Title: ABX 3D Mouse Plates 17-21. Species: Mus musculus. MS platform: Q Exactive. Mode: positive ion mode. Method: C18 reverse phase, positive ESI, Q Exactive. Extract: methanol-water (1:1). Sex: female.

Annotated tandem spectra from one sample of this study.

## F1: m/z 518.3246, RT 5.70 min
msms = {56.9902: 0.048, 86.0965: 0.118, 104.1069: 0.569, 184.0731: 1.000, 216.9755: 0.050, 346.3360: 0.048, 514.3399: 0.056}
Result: lysophosphatidylcholine; LPC 18:3; C26H48NO7P; [M+H]+.
Peak formulas, by exact mass: m/z 86.0965 C5H12N+; m/z 104.1069 C5H14NO+; m/z 184.0731 C5H15NO4P+

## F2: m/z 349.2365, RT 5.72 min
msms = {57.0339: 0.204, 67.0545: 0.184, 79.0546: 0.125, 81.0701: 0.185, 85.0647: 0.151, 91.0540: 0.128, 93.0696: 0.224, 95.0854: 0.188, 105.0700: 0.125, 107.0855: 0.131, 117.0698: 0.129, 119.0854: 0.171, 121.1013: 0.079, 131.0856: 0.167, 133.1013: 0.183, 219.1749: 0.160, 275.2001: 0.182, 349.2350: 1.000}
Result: Composition C21H33O4+; not identified further.
Peak formulas, by exact mass: m/z 57.0339 C3H5O+; m/z 67.0545 C5H7+; m/z 79.0546 C6H7+; m/z 81.0701 C6H9+; m/z 85.0647 C5H9O+; m/z 91.0540 C7H7+; m/z 93.0696 C7H9+; m/z 95.0854 C7H11+; m/z 105.0700 C8H9+; m/z 107.0855 C8H11+; m/z 117.0698 C9H9+; m/z 119.0854 C9H11+; m/z 121.1013 C9H13+; m/z 131.0856 C10H11+; m/z 133.1013 C10H13+; m/z 219.1749 C15H23O+; m/z 275.2001 C18H27O2+ (loss of C3H6O2); m/z 349.2350 C21H33O4+ (precursor)

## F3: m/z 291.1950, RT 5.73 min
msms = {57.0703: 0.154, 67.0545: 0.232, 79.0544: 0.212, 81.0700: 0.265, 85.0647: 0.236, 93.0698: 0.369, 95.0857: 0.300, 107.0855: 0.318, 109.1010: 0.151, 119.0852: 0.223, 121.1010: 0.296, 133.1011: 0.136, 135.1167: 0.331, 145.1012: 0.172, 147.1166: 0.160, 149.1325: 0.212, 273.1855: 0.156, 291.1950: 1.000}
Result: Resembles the [M+H]+ spectrum of FA 18:4 (m/z 277.2162); the precursor differs by +O -H2. Ion C18H27O3+, neutral C18H26O3. Probably CH2 oxidized to a carbonyl; the site is not known. The formula is firmer than the structure.
Peak formulas, by exact mass: m/z 57.0703 C4H9+; m/z 67.0545 C5H7+; m/z 79.0544 C6H7+; m/z 81.0700 C6H9+; m/z 85.0647 C5H9O+; m/z 93.0698 C7H9+; m/z 95.0857 C7H11+; m/z 107.0855 C8H11+; m/z 109.1010 C8H13+; m/z 119.0852 C9H11+; m/z 121.1010 C9H13+; m/z 133.1011 C10H13+; m/z 135.1167 C10H15+; m/z 145.1012 C11H13+; m/z 147.1166 C11H15+; m/z 149.1325 C11H17+; m/z 273.1855 C18H25O2+ (loss of H2O); m/z 291.1950 C18H27O3+ (precursor)

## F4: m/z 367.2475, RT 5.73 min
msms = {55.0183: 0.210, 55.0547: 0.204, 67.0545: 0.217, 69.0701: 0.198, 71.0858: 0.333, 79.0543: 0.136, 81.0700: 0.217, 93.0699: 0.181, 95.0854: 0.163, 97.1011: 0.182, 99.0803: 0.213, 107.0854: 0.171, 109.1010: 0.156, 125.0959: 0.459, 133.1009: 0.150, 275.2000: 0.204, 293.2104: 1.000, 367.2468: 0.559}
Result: Composition C21H35O5+; not identified further.
Peak formulas, by exact mass: m/z 55.0183 C3H3O+; m/z 55.0547 C4H7+; m/z 67.0545 C5H7+; m/z 69.0701 C5H9+; m/z 71.0858 C5H11+; m/z 79.0543 C6H7+; m/z 81.0700 C6H9+; m/z 93.0699 C7H9+; m/z 95.0854 C7H11+; m/z 97.1011 C7H13+; m/z 99.0803 C6H11O+; m/z 107.0854 C8H11+; m/z 109.1010 C8H13+; m/z 125.0959 C8H13O+; m/z 133.1009 C10H13+; m/z 275.2000 C18H27O2+ (loss of C3H8O3); m/z 293.2104 C18H29O3+ (loss of C3H6O2); m/z 367.2468 C21H35O5+ (precursor)

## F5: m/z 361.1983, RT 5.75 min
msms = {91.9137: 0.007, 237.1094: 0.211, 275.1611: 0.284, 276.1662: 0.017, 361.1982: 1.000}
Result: Ion C19H30NaO5+, likely [M+Na]+ of C19H30O5; structure open.
Peak formulas, by exact mass: m/z 237.1094 C11H18NaO4+; m/z 275.1611 C15H24NaO3+ (loss of C4H6O2); m/z 361.1982 C19H30NaO5+ (precursor)

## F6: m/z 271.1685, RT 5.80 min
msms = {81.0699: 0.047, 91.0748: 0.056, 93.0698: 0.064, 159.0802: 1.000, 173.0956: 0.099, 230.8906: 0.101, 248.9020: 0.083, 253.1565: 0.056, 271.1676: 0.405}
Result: Best ion formula, uncertain: C18H23O2+.
Peak formulas, by exact mass: m/z 81.0699 C6H9+; m/z 91.0748 C4H11O2+; m/z 93.0698 C7H9+; m/z 159.0802 C11H11O+; m/z 173.0956 C12H13O+ (loss of C6H10O); m/z 271.1676 C18H23O2+ (precursor)

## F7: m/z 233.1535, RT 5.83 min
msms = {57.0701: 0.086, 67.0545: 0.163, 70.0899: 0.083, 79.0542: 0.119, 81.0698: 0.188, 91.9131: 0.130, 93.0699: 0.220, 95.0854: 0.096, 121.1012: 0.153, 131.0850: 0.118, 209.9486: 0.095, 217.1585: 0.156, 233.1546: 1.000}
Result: Composition C15H21O2+; not identified further.
Peak formulas, by exact mass: m/z 57.0701 C4H9+; m/z 67.0545 C5H7+; m/z 79.0542 C6H7+; m/z 81.0698 C6H9+; m/z 93.0699 C7H9+; m/z 95.0854 C7H11+; m/z 121.1012 C9H13+; m/z 131.0850 C10H11+; m/z 233.1546 C15H21O2+ (precursor)

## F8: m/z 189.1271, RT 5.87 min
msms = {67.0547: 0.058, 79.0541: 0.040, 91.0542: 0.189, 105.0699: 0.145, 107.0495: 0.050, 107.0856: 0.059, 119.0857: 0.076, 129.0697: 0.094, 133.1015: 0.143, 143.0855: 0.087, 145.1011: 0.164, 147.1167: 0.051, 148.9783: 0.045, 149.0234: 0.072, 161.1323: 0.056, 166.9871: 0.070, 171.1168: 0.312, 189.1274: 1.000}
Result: Composition C13H17O+; not identified further.
Peak formulas, by exact mass: m/z 67.0547 C5H7+; m/z 79.0541 C6H7+; m/z 91.0542 C7H7+ (loss of C6H10O); m/z 105.0699 C8H9+ (loss of C5H8O); m/z 107.0495 C7H7O+ (loss of C6H10); m/z 107.0856 C8H11+ (loss of C5H6O); m/z 119.0857 C9H11+ (loss of C4H6O); m/z 129.0697 C10H9+ (loss of C3H8O); m/z 133.1015 C10H13+ (loss of C3H4O); m/z 143.0855 C11H11+ (loss of C2H6O); m/z 145.1011 C11H13+ (loss of C2H4O); m/z 147.1167 C11H15+ (loss of C2H2O); m/z 161.1323 C12H17+ (loss of CO); m/z 171.1168 C13H15+ (loss of H2O); m/z 189.1274 C13H17O+ (precursor)

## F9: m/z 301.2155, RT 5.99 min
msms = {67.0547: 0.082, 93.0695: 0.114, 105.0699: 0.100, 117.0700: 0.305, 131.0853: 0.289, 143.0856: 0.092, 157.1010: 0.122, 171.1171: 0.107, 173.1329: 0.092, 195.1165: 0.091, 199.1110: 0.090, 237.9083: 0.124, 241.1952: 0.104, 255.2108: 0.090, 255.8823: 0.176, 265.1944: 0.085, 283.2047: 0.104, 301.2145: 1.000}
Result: Composition C20H29O2+; not identified further.
Peak formulas, by exact mass: m/z 67.0547 C5H7+; m/z 93.0695 C7H9+; m/z 105.0699 C8H9+; m/z 117.0700 C9H9+; m/z 131.0853 C10H11+; m/z 143.0856 C11H11+; m/z 157.1010 C12H13+; m/z 171.1171 C13H15+; m/z 173.1329 C13H17+; m/z 199.1110 C14H15O+; m/z 241.1952 C18H25+ (loss of C2H4O2); m/z 255.2108 C19H27+ (loss of CH2O2); m/z 265.1944 C20H25+ (loss of 2 H2O); m/z 283.2047 C20H27O+ (loss of H2O); m/z 301.2145 C20H29O2+ (precursor)
Candidates for C20H30O3 [M+H-H2O]+, with the chance of each: CCCCCC=CC=C1C=CC(O)C1CC=CCCCC(=O)O: 0.06; CCCCCC(O)C=CC=CCC=CC=CC1CCCC(=O)O1: 0.04; other: 0.90

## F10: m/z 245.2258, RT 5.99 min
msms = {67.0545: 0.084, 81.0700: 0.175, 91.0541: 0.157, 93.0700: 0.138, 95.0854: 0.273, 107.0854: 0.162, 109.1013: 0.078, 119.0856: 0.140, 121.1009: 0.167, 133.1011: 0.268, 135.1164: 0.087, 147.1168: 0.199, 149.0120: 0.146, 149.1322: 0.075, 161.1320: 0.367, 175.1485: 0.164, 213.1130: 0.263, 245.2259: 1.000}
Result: Composition C18H29+; not identified further.
Peak formulas, by exact mass: m/z 67.0545 C5H7+; m/z 81.0700 C6H9+; m/z 91.0541 C7H7+; m/z 93.0700 C7H9+; m/z 95.0854 C7H11+; m/z 107.0854 C8H11+; m/z 109.1013 C8H13+; m/z 119.0856 C9H11+; m/z 121.1009 C9H13+; m/z 133.1011 C10H13+; m/z 135.1164 C10H15+; m/z 147.1168 C11H15+ (loss of C7H14); m/z 149.1322 C11H17+ (loss of C7H12); m/z 161.1320 C12H17+ (loss of C6H12); m/z 175.1485 C13H19+ (loss of C5H10); m/z 245.2259 C18H29+ (precursor)

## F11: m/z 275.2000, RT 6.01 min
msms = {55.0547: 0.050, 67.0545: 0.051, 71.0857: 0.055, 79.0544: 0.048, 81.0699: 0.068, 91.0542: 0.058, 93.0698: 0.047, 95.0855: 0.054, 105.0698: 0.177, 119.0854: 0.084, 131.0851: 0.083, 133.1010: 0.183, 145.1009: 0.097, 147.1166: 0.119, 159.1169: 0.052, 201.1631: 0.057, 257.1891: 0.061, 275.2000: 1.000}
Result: Composition C18H27O2+; not identified further. Class: Fatty Acyls.
Peak formulas, by exact mass: m/z 55.0547 C4H7+; m/z 67.0545 C5H7+; m/z 71.0857 C5H11+; m/z 79.0544 C6H7+; m/z 81.0699 C6H9+; m/z 91.0542 C7H7+; m/z 93.0698 C7H9+; m/z 95.0855 C7H11+; m/z 105.0698 C8H9+; m/z 119.0854 C9H11+; m/z 131.0851 C10H11+; m/z 133.1010 C10H13+; m/z 145.1009 C11H13+; m/z 147.1166 C11H15+; m/z 159.1169 C12H15+; m/z 201.1631 C15H21+ (loss of C3H6O2); m/z 257.1891 C18H25O+ (loss of H2O); m/z 275.2000 C18H27O2+ (precursor)

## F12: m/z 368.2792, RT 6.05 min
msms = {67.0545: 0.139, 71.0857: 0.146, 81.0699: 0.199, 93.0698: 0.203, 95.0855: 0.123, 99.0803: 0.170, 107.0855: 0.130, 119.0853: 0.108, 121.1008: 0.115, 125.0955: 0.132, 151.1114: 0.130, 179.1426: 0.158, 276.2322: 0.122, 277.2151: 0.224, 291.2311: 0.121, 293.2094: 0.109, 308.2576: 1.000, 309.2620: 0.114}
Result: Composition C21H38NO4+; not identified further.
Peak formulas, by exact mass: m/z 67.0545 C5H7+; m/z 71.0857 C5H11+; m/z 81.0699 C6H9+; m/z 93.0698 C7H9+; m/z 95.0855 C7H11+; m/z 99.0803 C6H11O+; m/z 107.0855 C8H11+; m/z 119.0853 C9H11+; m/z 121.1008 C9H13+; m/z 125.0955 C8H13O+; m/z 151.1114 C10H15O+; m/z 179.1426 C12H19O+; m/z 276.2322 C18H30NO+ (loss of C3H8O3); m/z 277.2151 C18H29O2+ (loss of C3H9NO2); m/z 291.2311 C19H31O2+ (loss of C2H7NO2); m/z 308.2576 C19H34NO2+ (loss of C2H4O2)

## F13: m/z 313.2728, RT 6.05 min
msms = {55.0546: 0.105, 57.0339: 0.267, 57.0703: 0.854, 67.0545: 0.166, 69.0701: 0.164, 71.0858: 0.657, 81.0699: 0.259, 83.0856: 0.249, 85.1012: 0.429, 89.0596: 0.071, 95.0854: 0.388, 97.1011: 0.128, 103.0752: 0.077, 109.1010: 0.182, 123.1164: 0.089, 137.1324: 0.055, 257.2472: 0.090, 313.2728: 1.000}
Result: Composition C19H37O3+; not identified further. Class: Glycerolipids.
Peak formulas, by exact mass: m/z 55.0546 C4H7+; m/z 57.0339 C3H5O+; m/z 57.0703 C4H9+; m/z 67.0545 C5H7+; m/z 69.0701 C5H9+; m/z 71.0858 C5H11+; m/z 81.0699 C6H9+; m/z 83.0856 C6H11+; m/z 85.1012 C6H13+; m/z 95.0854 C7H11+; m/z 97.1011 C7H13+; m/z 103.0752 C5H11O2+; m/z 109.1010 C8H13+; m/z 123.1164 C9H15+; m/z 137.1324 C10H17+; m/z 257.2472 C16H33O2+ (loss of C3H4O); m/z 313.2728 C19H37O3+ (precursor)

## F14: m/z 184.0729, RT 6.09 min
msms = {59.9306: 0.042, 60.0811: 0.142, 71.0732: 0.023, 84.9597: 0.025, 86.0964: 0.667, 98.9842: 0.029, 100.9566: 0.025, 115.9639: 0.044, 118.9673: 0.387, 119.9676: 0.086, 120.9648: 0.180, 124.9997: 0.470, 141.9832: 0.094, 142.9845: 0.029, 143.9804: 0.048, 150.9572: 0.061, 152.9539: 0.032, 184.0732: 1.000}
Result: C5H15NO4P, seen as [M]+; assigned to Phosphocholine, C[N+](C)(C)CCOP(=O)([O-])O. Class: Organonitrogen compounds.
Peak formulas, by exact mass: m/z 60.0811 C3H10N+ protonated trimethylamine; m/z 86.0964 C5H12N+ (loss of H3PO4); m/z 98.9842 H4O4P+ (loss of C5H11N); m/z 124.9997 C2H6O4P+ (loss of C3H9N); m/z 184.0732 C5H15NO4P+ (precursor)
Candidates for C5H14NO4P [M]+, with the chance of each: Phosphocholine, C[N+](C)(C)CCOP(=O)([O-])O: 0.94; other: 0.06

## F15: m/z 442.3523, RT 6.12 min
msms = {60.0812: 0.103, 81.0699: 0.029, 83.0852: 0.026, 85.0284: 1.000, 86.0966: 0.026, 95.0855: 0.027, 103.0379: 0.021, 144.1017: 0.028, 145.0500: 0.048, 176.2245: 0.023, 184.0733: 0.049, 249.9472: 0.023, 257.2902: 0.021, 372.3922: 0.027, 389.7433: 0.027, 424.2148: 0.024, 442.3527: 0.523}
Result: CAR 18:1;O, C25H47NO5, [M+H]+; acylcarnitine by its class-specific fragments. The places of the oxygens and of any double bond are not determined.
Peak formulas, by exact mass: m/z 60.0812 C3H10N+; m/z 85.0284 C4H5O2+; m/z 145.0500 C6H9O4+; m/z 442.3527 C25H48NO5+ (precursor)

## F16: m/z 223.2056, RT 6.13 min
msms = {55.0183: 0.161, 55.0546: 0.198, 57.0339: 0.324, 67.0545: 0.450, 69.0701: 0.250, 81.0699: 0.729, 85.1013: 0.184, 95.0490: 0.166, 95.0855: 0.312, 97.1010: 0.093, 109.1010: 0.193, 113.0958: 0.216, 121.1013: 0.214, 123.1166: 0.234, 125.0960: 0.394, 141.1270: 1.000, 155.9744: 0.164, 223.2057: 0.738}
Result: Composition C15H27O+; not identified further.
Peak formulas, by exact mass: m/z 55.0183 C3H3O+; m/z 55.0546 C4H7+; m/z 57.0339 C3H5O+; m/z 67.0545 C5H7+; m/z 69.0701 C5H9+; m/z 81.0699 C6H9+; m/z 85.1013 C6H13+; m/z 95.0490 C6H7O+; m/z 95.0855 C7H11+; m/z 97.1010 C7H13+; m/z 109.1010 C8H13+; m/z 113.0958 C7H13O+; m/z 121.1013 C9H13+; m/z 123.1166 C9H15+; m/z 125.0960 C8H13O+ (loss of C7H14); m/z 141.1270 C9H17O+ (loss of C6H10); m/z 223.2057 C15H27O+ (precursor)

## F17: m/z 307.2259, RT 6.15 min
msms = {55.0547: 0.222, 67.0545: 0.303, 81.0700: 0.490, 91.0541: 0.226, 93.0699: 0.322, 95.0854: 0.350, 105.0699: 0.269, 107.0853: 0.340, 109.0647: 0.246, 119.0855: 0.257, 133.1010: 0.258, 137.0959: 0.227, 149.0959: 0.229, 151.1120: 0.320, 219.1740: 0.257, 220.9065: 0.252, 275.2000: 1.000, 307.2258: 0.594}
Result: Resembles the [M+H-H2O]+ spectrum of FA 18:3;O2 (m/z 293.2111); the precursor differs by +CH2. Ion formula C19H31O3+. Probably one more CH2 (methylated form or homolog); the site is not known. The formula is firmer than the structure.
Peak formulas, by exact mass: m/z 55.0547 C4H7+; m/z 67.0545 C5H7+; m/z 81.0700 C6H9+; m/z 91.0541 C7H7+; m/z 93.0699 C7H9+; m/z 95.0854 C7H11+; m/z 105.0699 C8H9+; m/z 107.0853 C8H11+; m/z 109.0647 C7H9O+; m/z 119.0855 C9H11+; m/z 133.1010 C10H13+; m/z 137.0959 C9H13O+; m/z 149.0959 C10H13O+; m/z 151.1120 C10H15O+; m/z 275.2000 C18H27O2+ (loss of CH4O); m/z 307.2258 C19H31O3+ (precursor)

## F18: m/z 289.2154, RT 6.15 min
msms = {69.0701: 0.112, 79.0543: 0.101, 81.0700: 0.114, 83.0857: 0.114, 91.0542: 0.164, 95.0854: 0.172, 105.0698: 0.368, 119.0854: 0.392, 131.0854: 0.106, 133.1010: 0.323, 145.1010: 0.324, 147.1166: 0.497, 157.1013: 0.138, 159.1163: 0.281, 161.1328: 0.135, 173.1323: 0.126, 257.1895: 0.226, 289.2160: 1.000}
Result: Composition C19H29O2+; not identified further.
Peak formulas, by exact mass: m/z 69.0701 C5H9+; m/z 79.0543 C6H7+; m/z 81.0700 C6H9+; m/z 83.0857 C6H11+; m/z 91.0542 C7H7+; m/z 95.0854 C7H11+; m/z 105.0698 C8H9+; m/z 119.0854 C9H11+; m/z 131.0854 C10H11+; m/z 133.1010 C10H13+; m/z 145.1010 C11H13+; m/z 147.1166 C11H15+; m/z 157.1013 C12H13+; m/z 159.1163 C12H15+; m/z 161.1328 C12H17+; m/z 173.1323 C13H17+; m/z 257.1895 C18H25O+ (loss of CH4O); m/z 289.2160 C19H29O2+ (precursor)

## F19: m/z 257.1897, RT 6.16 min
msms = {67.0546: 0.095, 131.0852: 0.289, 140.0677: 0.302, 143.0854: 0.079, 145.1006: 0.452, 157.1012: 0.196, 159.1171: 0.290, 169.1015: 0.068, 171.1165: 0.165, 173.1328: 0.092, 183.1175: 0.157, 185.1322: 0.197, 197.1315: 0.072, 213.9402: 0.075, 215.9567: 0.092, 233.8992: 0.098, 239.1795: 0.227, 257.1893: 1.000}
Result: Composition C18H25O+; not identified further.
Peak formulas, by exact mass: m/z 67.0546 C5H7+; m/z 131.0852 C10H11+; m/z 143.0854 C11H11+; m/z 145.1006 C11H13+; m/z 157.1012 C12H13+; m/z 159.1171 C12H15+ (loss of C6H10O); m/z 169.1015 C13H13+ (loss of C5H12O); m/z 171.1165 C13H15+ (loss of C5H10O); m/z 173.1328 C13H17+ (loss of C5H8O); m/z 183.1175 C14H15+ (loss of C4H10O); m/z 185.1322 C14H17+ (loss of C4H8O); m/z 197.1315 C15H17+ (loss of C3H8O); m/z 239.1795 C18H23+ (loss of H2O); m/z 257.1893 C18H25O+ (precursor)

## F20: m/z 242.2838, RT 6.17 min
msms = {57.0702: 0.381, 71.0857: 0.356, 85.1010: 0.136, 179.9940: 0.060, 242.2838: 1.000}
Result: Composition C16H36N+; not identified further. Class: Organonitrogen compounds.
Peak formulas, by exact mass: m/z 57.0702 C4H9+; m/z 71.0857 C5H11+; m/z 85.1010 C6H13+; m/z 242.2838 C16H36N+ (precursor)

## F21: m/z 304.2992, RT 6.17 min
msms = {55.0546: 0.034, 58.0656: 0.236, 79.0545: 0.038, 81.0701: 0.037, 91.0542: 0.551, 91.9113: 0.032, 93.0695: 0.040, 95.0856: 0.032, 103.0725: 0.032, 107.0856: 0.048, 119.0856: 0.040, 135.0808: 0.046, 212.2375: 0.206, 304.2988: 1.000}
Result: Composition C21H38N+; not identified further.
Peak formulas, by exact mass: m/z 55.0546 C4H7+; m/z 58.0656 C3H8N+; m/z 79.0545 C6H7+; m/z 81.0701 C6H9+; m/z 91.0542 C7H7+; m/z 93.0695 C7H9+; m/z 95.0856 C7H11+; m/z 107.0856 C8H11+; m/z 119.0856 C9H11+; m/z 212.2375 C14H30N+ (loss of C7H8); m/z 304.2988 C21H38N+ (precursor)

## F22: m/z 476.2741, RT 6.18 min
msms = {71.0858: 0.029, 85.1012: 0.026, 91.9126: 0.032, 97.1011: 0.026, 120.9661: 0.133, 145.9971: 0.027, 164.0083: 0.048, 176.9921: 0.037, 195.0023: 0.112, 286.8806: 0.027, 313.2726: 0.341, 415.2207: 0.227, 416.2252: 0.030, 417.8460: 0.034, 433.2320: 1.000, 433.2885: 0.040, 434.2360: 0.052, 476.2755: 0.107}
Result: [M+Na]+ of LPE 16:0, C21H44NO7P; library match, given at the level the spectrum supports.
Peak formulas, by exact mass: m/z 85.1012 C6H13+; m/z 145.9971 C2H6NNaO3P+; m/z 164.0083 C2H8NNaO4P+; m/z 176.9921 C3H7NaO5P+; m/z 195.0023 C3H9NaO6P+; m/z 313.2726 C19H37O3+; m/z 415.2207 C19H37NaO6P+ (loss of C2H7NO); m/z 433.2320 C19H39NaO7P+ (loss of C2H5N); m/z 476.2755 C21H44NNaO7P+ (precursor)

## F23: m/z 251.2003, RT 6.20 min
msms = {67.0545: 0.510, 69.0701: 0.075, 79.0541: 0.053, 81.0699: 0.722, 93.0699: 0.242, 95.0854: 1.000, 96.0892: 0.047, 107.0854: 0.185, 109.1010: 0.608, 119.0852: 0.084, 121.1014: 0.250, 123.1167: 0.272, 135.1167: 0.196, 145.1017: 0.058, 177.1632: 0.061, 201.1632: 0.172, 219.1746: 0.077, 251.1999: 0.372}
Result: Composition C16H27O2+; not identified further. Class: Fatty Acyls.
Peak formulas, by exact mass: m/z 67.0545 C5H7+; m/z 69.0701 C5H9+; m/z 79.0541 C6H7+; m/z 81.0699 C6H9+; m/z 93.0699 C7H9+; m/z 95.0854 C7H11+; m/z 107.0854 C8H11+; m/z 109.1010 C8H13+; m/z 119.0852 C9H11+; m/z 121.1014 C9H13+; m/z 123.1167 C9H15+; m/z 135.1167 C10H15+; m/z 177.1632 C13H21+ (loss of C3H6O2); m/z 201.1632 C15H21+ (loss of CH6O2); m/z 219.1746 C15H23O+ (loss of CH4O); m/z 251.1999 C16H27O2+ (precursor)

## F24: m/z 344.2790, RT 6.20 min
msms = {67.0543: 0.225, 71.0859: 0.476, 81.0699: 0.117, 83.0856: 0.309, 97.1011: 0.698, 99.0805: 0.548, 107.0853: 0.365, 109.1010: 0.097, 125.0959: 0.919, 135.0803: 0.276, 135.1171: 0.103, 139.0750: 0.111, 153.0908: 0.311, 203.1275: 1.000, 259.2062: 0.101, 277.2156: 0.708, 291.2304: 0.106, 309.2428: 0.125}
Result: Composition C19H38NO4+; not identified further. Class: Fatty Acyls.
Peak formulas, by exact mass: m/z 67.0543 C5H7+; m/z 71.0859 C5H11+; m/z 81.0699 C6H9+; m/z 83.0856 C6H11+; m/z 97.1011 C7H13+; m/z 99.0805 C6H11O+; m/z 107.0853 C8H11+; m/z 109.1010 C8H13+; m/z 125.0959 C8H13O+; m/z 135.0803 C9H11O+; m/z 135.1171 C10H15+; m/z 139.0750 C8H11O2+; m/z 153.0908 C9H13O2+; m/z 203.1275 C10H19O4+; m/z 259.2062 C18H27O+ (loss of CH11NO3); m/z 277.2156 C18H29O2+ (loss of CH9NO2); m/z 291.2304 C19H31O2+ (loss of 2 H2O + NH3); m/z 309.2428 C19H33O3+ (loss of H2O + NH3)

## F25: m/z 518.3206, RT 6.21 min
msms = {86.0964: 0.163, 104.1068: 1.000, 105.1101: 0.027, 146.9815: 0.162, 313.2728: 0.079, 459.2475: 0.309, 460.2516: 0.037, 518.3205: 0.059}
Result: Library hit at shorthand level: LPC 16:0 | C24H50NO7P | [M+Na]+. Compound class: lysophosphatidylcholine.
Peak formulas, by exact mass: m/z 86.0964 C5H12N+; m/z 104.1068 C5H14NO+; m/z 146.9815 C2H5NaO4P+; m/z 313.2728 C19H37O3+; m/z 459.2475 C21H41NaO7P+ (loss of C3H9N); m/z 518.3205 C24H50NNaO7P+ (precursor)

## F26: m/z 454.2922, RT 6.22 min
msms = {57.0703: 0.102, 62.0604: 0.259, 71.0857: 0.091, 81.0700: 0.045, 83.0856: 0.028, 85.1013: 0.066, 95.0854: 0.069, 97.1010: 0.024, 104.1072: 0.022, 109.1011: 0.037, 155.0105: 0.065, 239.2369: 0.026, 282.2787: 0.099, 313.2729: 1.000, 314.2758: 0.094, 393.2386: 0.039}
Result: [M+H]+ of LPE 16:0, C21H44NO7P (rule-based lipid annotation).
Peak formulas, by exact mass: m/z 57.0703 C4H9+; m/z 62.0604 C2H8NO+; m/z 71.0857 C5H11+; m/z 81.0700 C6H9+; m/z 85.1013 C6H13+; m/z 95.0854 C7H11+; m/z 155.0105 C3H8O5P+; m/z 282.2787 C18H36NO+; m/z 313.2729 C19H37O3+

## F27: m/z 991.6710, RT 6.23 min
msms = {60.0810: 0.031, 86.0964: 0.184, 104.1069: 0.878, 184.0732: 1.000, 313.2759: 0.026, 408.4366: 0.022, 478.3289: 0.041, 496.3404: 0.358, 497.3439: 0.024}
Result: Composition C48H101N2O14P2+; not identified further. Class: Glycerophospholipids.
Peak formulas, by exact mass: m/z 86.0964 C5H12N+; m/z 104.1069 C5H14NO+; m/z 184.0732 C5H15NO4P+; m/z 478.3289 C24H49NO6P+

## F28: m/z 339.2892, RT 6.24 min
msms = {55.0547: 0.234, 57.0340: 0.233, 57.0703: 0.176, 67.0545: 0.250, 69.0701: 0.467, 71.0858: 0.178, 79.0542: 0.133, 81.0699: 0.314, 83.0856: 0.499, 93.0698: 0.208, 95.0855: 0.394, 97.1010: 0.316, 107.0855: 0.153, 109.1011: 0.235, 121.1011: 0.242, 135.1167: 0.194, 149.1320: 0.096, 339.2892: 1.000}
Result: Ion C21H39O3+, likely [M+H-H2O]+ of C21H40O4; structure open.
Peak formulas, by exact mass: m/z 55.0547 C4H7+; m/z 57.0340 C3H5O+; m/z 57.0703 C4H9+; m/z 67.0545 C5H7+; m/z 69.0701 C5H9+; m/z 71.0858 C5H11+; m/z 79.0542 C6H7+; m/z 81.0699 C6H9+; m/z 83.0856 C6H11+; m/z 93.0698 C7H9+; m/z 95.0855 C7H11+; m/z 97.1010 C7H13+; m/z 107.0855 C8H11+; m/z 109.1011 C8H13+; m/z 121.1011 C9H13+; m/z 135.1167 C10H15+; m/z 149.1320 C11H17+; m/z 339.2892 C21H39O3+ (precursor)

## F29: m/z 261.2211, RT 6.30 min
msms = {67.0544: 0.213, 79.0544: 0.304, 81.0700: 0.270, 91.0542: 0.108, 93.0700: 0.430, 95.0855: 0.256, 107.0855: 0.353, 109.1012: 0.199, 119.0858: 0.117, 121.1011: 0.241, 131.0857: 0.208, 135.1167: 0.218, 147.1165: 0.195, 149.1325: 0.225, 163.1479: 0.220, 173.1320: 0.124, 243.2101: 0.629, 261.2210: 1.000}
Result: Composition C18H29O+; not identified further.
Peak formulas, by exact mass: m/z 67.0544 C5H7+; m/z 79.0544 C6H7+; m/z 81.0700 C6H9+; m/z 91.0542 C7H7+; m/z 93.0700 C7H9+; m/z 95.0855 C7H11+; m/z 107.0855 C8H11+; m/z 109.1012 C8H13+; m/z 119.0858 C9H11+; m/z 121.1011 C9H13+; m/z 131.0857 C10H11+; m/z 135.1167 C10H15+; m/z 147.1165 C11H15+; m/z 149.1325 C11H17+; m/z 163.1479 C12H19+ (loss of C6H10O); m/z 173.1320 C13H17+ (loss of C5H12O); m/z 243.2101 C18H27+ (loss of H2O); m/z 261.2210 C18H29O+ (precursor)
